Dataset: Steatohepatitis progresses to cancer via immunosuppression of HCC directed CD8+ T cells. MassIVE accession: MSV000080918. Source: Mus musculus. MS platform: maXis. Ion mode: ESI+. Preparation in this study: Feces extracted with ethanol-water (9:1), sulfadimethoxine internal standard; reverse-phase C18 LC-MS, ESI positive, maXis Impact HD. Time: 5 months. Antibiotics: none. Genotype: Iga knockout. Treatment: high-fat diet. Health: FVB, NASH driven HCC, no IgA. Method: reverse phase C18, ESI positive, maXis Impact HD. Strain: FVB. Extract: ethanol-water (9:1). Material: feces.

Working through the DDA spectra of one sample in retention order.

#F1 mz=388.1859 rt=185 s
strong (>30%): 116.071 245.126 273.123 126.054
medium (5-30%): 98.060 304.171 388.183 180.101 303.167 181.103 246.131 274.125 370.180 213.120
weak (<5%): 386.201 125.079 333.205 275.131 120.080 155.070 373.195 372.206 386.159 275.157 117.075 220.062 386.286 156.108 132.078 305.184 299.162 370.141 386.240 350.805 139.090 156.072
Likely formula C20H25N3O5 ([M+H]+, ion C20H26N3O5+). Class: Carboxylic acids and derivatives.
Possible structures for C20H25N3O5 [M+H]+ (probability): O=CN1CCCC1C(=O)NC(Cc1ccccc1)C(=O)N1CCCC1C(=O)O (in silico), p=20%; not listed, p=80%
Peaks: 388.183 precursor; 303.167 C17H23N2O3+ loss of C3H3NO2; 273.123 C15H17N2O3+ loss of C5H9NO2; 245.126 C14H17N2O2+ loss of C6H9NO3; 180.101 C10H14NO2+; 126.054 C6H8NO2+; 116.071 C5H10NO2+; 98.060 C5H8NO+

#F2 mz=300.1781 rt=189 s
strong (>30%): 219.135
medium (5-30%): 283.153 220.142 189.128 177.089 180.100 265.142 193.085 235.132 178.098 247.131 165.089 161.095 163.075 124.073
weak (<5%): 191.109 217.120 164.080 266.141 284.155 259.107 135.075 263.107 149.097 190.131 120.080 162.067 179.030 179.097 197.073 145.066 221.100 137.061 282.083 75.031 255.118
Likely formula C15H22O5 ([M+NH4]+, ion C15H26NO5+).
Peaks: 283.153 C15H23O5+ loss of NH3; 265.142 C15H21O4+ loss of H2O + NH3; 247.131 C15H19O3+ loss of 2 H2O + NH3; 235.132 C14H19O3+ loss of CH7NO2; 219.135 C14H19O2+ loss of CH7NO3; 217.120 C14H17O2+ loss of CH9NO3; 189.128 C13H17O+ loss of C2H9NO4; 180.100 C10H14NO2+ loss of C5H12O3; 165.089 C10H13O2+ loss of C5H13NO3; 163.075 C10H11O2+ loss of C5H15NO3; 161.095 C11H13O+ loss of C4H13NO4

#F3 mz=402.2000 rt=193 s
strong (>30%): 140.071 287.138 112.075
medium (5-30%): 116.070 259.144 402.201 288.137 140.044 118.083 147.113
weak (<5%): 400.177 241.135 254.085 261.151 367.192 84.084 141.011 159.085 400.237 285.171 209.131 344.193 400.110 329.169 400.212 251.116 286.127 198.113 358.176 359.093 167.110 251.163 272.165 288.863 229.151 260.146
Likely formula C21H27N3O5 ([M+H]+, ion C21H28N3O5+). Class: Polypeptides.
Possible structures for C21H27N3O5 [M+H]+ (probability): CC(=O)N1CCCC1C(=O)NC(Cc1ccccc1)C(=O)N1CCCC1C(=O)O (in silico), p=23%; not listed, p=77%
Peaks: 402.201 precursor; 288.137 C20H18NO+ loss of CH10N2O4; 287.138 C16H19N2O3+ loss of C5H9NO2; 259.144 C15H19N2O2+ loss of C6H9NO3; 147.113 C6H15N2O2+; 140.071 C7H10NO2+; 140.044 C5H6N3O2+; 116.070 C5H10NO2+; 112.075 C6H10NO+

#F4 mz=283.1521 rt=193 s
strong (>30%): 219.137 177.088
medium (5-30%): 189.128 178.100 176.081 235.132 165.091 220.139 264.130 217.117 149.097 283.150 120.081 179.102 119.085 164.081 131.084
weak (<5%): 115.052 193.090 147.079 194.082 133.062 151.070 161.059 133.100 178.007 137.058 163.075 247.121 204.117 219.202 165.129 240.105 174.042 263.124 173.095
Likely formula C15H22O5 ([M+H]+, ion C15H23O5+).
Peaks: 283.150 precursor; 235.132 C14H19O3+ loss of CH4O2; 219.137 C14H19O2+ loss of CH2O2 + H2O; 189.128 C13H17O+ loss of C2H6O4; 177.088 C11H13O2+ loss of C4H10O3; 165.091 C10H13O2+ loss of C5H10O3; 149.097 C10H13O+ loss of C5H10O4; 147.079 C10H11O+ loss of C5H12O4; 133.100 C10H13+ loss of C5H10O5; 131.084 C10H11+ loss of C5H12O5; 119.085 C9H11+ loss of C6H12O5

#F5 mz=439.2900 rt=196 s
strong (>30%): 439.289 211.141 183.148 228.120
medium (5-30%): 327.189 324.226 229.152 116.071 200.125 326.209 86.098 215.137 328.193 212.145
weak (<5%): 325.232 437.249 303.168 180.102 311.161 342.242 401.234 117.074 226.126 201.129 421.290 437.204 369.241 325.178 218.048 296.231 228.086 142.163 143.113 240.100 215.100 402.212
Likely formula C22H38N4O5 ([M+H]+, ion C22H39N4O5+). Class: Polypeptides.
Possible structures for C22H38N4O5 [M+H]+ (probability): CCC(C)C(N)C(=O)N1CCCC1C(=O)NC(CC(C)C)C(=O)N1CCCC1C(=O)O (in silico), p=5%; CC(C)CC(N)C(=O)N1CCCC1C(=O)NC(CC(C)C)C(=O)N1CCCC1C(=O)O (in silico), p=4%; CCC(C)C(NC(=O)C1CCCN1C(=O)C(N)CC(C)C)C(=O)N1CCCC1C(=O)O (in silico), p=3%; not listed, p=88%
Peaks: 439.289 precursor; 327.189 C16H27N2O5+ loss of C6H12N2; 324.226 C17H30N3O3+ loss of C5H9NO2; 311.161 C15H23N2O5+ loss of C7H16N2; 296.231 C16H30N3O2+ loss of C6H9NO3; 240.100 C15H14NO2+ loss of C7H25N3O3; 229.152 C11H21N2O3+; 228.086 C10H14NO5+; 215.137 C10H19N2O3+; 215.100 C9H15N2O4+; 211.141 C11H19N2O2+; 183.148 C10H19N2O+; 180.102 C10H14NO2+; 116.071 C5H10NO2+

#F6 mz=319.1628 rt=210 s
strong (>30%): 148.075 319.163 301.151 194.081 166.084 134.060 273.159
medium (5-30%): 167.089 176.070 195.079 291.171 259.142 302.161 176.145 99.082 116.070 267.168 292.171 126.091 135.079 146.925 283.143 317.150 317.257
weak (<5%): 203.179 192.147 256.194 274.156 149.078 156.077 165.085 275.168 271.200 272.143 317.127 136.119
Likely formula C17H22N2O4 ([M+H]+, ion C17H23N2O4+).
Peaks: 319.163 precursor; 301.151 C17H21N2O3+ loss of H2O; 291.171 C16H23N2O3+ loss of CO; 283.143 C17H19N2O2+ loss of 2 H2O; 273.159 C16H21N2O2+ loss of CH2O2; 259.142 C15H19N2O2+ loss of C2H4O2; 203.179 C15H23+ loss of C2N2O4; 195.079 C14H11O+ loss of C3H12N2O3; 194.081 C10H12NO3+ loss of C7H11NO; 176.145 C12H18N+ loss of C5H5NO4; 176.070 C10H10NO2+ loss of C7H13NO2; 166.084 C9H12NO2+ loss of C8H11NO2; 165.085 C5H13N2O4+ loss of C12H10; 148.075 C9H10NO+ loss of C8H13NO3; 135.079 C9H11O+ loss of C8H12N2O3; 134.060 C8H8NO+ loss of C9H15NO3; 126.091 C7H12NO+ loss of C10H11NO3; 116.070 C5H10NO2+

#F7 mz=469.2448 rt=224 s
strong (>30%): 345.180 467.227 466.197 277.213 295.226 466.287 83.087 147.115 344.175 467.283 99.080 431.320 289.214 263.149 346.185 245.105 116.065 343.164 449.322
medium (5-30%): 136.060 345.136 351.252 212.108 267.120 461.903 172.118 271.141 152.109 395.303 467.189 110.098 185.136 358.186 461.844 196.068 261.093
Unassigned.

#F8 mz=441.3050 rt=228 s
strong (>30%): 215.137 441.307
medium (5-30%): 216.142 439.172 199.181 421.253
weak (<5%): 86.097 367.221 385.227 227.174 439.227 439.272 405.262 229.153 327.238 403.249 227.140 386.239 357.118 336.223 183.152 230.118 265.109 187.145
Likely formula C22H40N4O5 ([M+H]+, ion C22H41N4O5+). Class: Polypeptides.
Possible structures for C22H40N4O5 [M+H]+ (probability): CC(C)CC(N)C(=O)NC(CC(C)C)C(=O)N1CCCC1C(=O)NC(C(=O)O)C(C)C (in silico), p=5%; CCC(C)C(NC(=O)C(N)CC(C)C)C(=O)N1CCCC1C(=O)NC(C(=O)O)C(C)C (in silico), p=3%; CCC(C)C(N)C(=O)NC(CC(C)C)C(=O)N1CCCC1C(=O)NC(C(=O)O)C(C)C (in silico), p=3%; not listed, p=89%
Peaks: 441.307 precursor; 367.221 C19H31N2O5+ loss of C3H10N2; 215.137 C10H19N2O3+; 199.181 C11H23N2O+; 86.097 C5H12N+

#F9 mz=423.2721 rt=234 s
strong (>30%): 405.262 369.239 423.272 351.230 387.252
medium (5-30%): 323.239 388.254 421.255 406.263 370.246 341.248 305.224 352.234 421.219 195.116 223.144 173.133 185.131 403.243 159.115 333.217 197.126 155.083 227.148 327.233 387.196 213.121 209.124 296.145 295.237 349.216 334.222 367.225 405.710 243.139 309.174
Likely formula C24H38O6 ([M+H]+, ion C24H39O6+). Class: Steroids and steroid derivatives.
Possible structures for C24H38O6 [M+H]+ (probability): CC(CCC(=O)O)C1CCC2C3C(O)CC4CC(O)CCC4(C)C3C(=O)C(O)C12C, p=20%; CC(CCC(=O)O)C1CCC2C3C(O)CC4CC(O)CCC4(C)C3(O)CC(=O)C12C, p=8%; CC(CCC(=O)O)C1CCC2C3C(=O)C(O)C4CC(O)CCC4(C)C3CC(O)C12C, p=7%; not listed, p=65%
Peaks: 423.272 precursor; 405.262 C24H37O5+ loss of H2O; 387.252 C24H35O4+ loss of 2 H2O; 369.239 C24H33O3+ loss of 3 H2O; 351.230 C24H31O2+ loss of H8O4; 341.248 C23H33O2+ loss of CH6O4; 333.217 C24H29O+ loss of H10O5; 327.233 C22H31O2+ loss of C2H8O4; 323.239 C16H35O6+ loss of C8H4; 305.224 C23H29+ loss of CH10O6; 195.116 C15H15+; 185.131 C14H17+; 173.133 C13H17+; 159.115 C12H15+

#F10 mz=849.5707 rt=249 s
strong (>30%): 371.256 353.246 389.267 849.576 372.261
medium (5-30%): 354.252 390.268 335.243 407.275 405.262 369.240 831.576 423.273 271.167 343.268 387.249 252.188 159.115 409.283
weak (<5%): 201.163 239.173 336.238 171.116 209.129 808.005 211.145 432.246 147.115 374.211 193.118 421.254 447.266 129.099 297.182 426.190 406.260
Composition C48H81O12+; not identified further. Class: Steroids and steroid derivatives.
Peaks: 849.576 precursor; 447.266 C33H35O+; 423.273 C24H39O6+; 409.283 C31H37+; 405.262 C24H37O5+; 389.267 C24H37O4+; 387.249 C24H35O4+; 371.256 C24H35O3+; 369.240 C24H33O3+; 353.246 C24H33O2+; 335.243 C17H35O6+; 297.182 C20H25O2+; 271.167 C18H23O2+; 211.145 C16H19+; 209.129 C16H17+; 201.163 C15H21+; 171.116 C13H15+; 159.115 C12H15+; 147.115 C11H15+

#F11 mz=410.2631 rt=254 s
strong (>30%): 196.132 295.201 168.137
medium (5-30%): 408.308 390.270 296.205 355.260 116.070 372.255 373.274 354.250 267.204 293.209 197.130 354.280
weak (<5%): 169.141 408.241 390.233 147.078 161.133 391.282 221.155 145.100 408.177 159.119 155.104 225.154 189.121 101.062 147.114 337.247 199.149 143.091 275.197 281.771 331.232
Likely formula C21H35N3O5 ([M+H]+, ion C21H36N3O5+). Class: Carboxylic acids and derivatives.
Peaks: 355.260 C19H35N2O4+ loss of C2HNO; 295.201 C16H27N2O3+ loss of C5H9NO2; 293.209 C18H29O3+ loss of C3H7N3O2; 267.204 C15H27N2O2+ loss of C6H9NO3; 197.130 C15H17+; 196.132 C11H18NO2+; 168.137 C10H18NO+; 116.070 C5H10NO2+

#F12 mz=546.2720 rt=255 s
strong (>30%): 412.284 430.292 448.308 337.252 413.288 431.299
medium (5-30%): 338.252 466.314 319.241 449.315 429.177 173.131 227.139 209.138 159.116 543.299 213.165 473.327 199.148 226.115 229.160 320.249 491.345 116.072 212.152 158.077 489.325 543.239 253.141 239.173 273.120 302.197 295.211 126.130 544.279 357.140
Likely formula C26H43NO9S ([M+H]+, ion C26H44NO9S+). Class: Steroids and steroid derivatives.
Peaks: 466.314 C26H44NO6+ loss of SO3; 448.308 C26H42NO5+ loss of H2O4S; 431.299 C23H43O7+ loss of C3HNO2S; 430.292 C23H44NO4S+ loss of C3O5; 302.197 C15H28NO5+; 253.141 C14H21O4+; 209.138 C9H21O5+; 199.148 C15H19+; 173.131 C13H17+; 159.116 C12H15+; 116.072 C5H10NO2+
